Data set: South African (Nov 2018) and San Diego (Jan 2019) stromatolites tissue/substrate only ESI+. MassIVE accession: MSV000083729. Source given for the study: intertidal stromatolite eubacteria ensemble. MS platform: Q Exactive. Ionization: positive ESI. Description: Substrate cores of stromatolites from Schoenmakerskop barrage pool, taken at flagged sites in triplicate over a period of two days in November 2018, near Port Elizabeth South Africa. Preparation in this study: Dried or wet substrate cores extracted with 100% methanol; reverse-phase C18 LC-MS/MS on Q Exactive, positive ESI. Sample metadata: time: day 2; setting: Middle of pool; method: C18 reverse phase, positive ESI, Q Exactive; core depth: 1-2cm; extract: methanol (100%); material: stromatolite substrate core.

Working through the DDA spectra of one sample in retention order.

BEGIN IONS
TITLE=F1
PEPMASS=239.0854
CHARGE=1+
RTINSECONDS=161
80.050 1 C5H6N+
89.060 1
134.097 2 C9H12N+
152.052 1 C8H10NS+ (loss of C3H5NO2)
161.108 7 C10H13N2+ (loss of CH2O2S)
162.115 10 C10H14N2+•
166.069 13 C9H12NS+ (loss of C2H3NO2)
167.064 9 C8H11N2S+ (loss of C3H4O2)
195.095 16 C10H15N2S+ (loss of CO2)
239.085 100 precursor
END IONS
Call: Ion formula C11H15N2O2S+; adduct and structure open.

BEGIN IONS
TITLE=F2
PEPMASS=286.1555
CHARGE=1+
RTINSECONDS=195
86.097 100 C5H12N+
96.081 7 C6H10N+
130.065 8 C9H8N+
141.102 5 C7H13N2O+
145.076 10 C9H9N2+
173.071 22 C10H9N2O+
184.112 9 C13H14N+
185.071 14 C11H9N2O+
241.134 65 C15H17N2O+ (loss of CH3NO)
286.155 9 precursor
END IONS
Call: C16H20N3O2+; most likely C16H19N3O2 as [M+H]+. No structure assigned.
Possible structures for C16H19N3O2 [M+H]+ (probability): 0.13 O=c1[nH]c(-c2ccccc2)nc(CN2CCCCC2)c1O; 0.04 CC(C)CC(N)c1nc(C2=Cc3ccccc3OC2)no1; 0.83 not listed

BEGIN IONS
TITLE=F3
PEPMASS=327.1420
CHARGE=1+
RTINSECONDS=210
112.078 3
127.037 3 C4H8NaO3+
213.074 12 C8H14NaO5+
223.094 34 C10H16NaO4+
227.089 12 C9H16NaO5+
327.142 100 precursor
END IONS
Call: C14H24NaO7+; most likely C14H24O7 as [M+Na]+. No structure assigned.
Possible structures for C14H24O7 [M+Na]+ (probability): 0.35 CCOC(=O)CC(C)OC(=O)CC(C)OC(=O)CC(C)O; 0.65 not listed

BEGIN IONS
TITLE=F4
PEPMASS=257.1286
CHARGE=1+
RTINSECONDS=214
140.068 19
184.112 6 C13H14N+ (loss of C2H3NO2)
200.094 6 C12H12N2O+•
201.139 7 C13H17N2+ (loss of C2O2)
212.107 16 C14H14NO+ (loss of CH3NO)
228.089 29 C13H12N2O2+•
229.098 28 C13H13N2O2+ (loss of C2H4)
229.134 52 C14H17N2O+ (loss of CO)
242.105 49 C14H14N2O2+•
257.128 100 precursor
END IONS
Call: Ion formula C15H17N2O2+; adduct and structure open.

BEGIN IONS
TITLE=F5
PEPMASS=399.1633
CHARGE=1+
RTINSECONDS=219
195.063 7 C8H12NaO4+
209.079 31 C9H14NaO4+
213.074 26 C8H14NaO5+
241.744 3
252.830 3
295.116 41 C13H20NaO6+
299.110 12 C12H20NaO7+
323.323 3
332.689 3
399.163 100 precursor
END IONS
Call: C17H28NaO9+; most likely C17H28O9 as [M+Na]+. No structure assigned.
Possible structures for C17H28O9 [M+Na]+ (probability): 0.20 COC(=O)CC(C)OC(=O)CC(C)OC(=O)CC(C)OC(=O)CC(C)O (in silico); 0.80 not listed

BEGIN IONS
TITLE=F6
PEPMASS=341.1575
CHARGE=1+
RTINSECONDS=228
107.907 4
124.158 4
125.922 4
156.007 3
169.150 3
223.094 29 C10H16NaO4+
227.088 16 C9H16NaO5+
237.110 5 C11H18NaO4+
241.104 6 C10H18NaO5+
341.157 100 precursor
END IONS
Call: C15H26NaO7+; most likely C15H26O7 as [M+Na]+. No structure assigned.

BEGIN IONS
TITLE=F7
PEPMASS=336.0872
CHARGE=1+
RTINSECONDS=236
156.044 17 C10H6NO+
174.055 14 C10H8NO2+
184.039 44 C11H6NO2+
202.050 21 C11H8NO3+
220.075 6 C15H10NO+
248.071 100 C16H10NO2+ (loss of C3H4O3)
249.078 6
276.066 81 C17H10NO3+ (loss of C2H4O2)
291.085 10
336.088 13 precursor
END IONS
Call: Ion formula C19H14NO5+; adduct and structure open.

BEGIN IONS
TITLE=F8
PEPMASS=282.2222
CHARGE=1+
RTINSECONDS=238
130.065 4 C9H8N+
144.081 8 C10H10N+
145.089 8
146.097 100 C10H12N+
158.097 22 C11H12N+
212.143 13 C15H18N+ (loss of C5H10)
213.151 18 C15H19N+•
214.159 76 C15H20N+ (loss of C5H8)
226.159 5 C16H20N+ (loss of C4H8)
282.222 49 precursor
END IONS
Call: Ion formula C20H28N+; adduct and structure open.
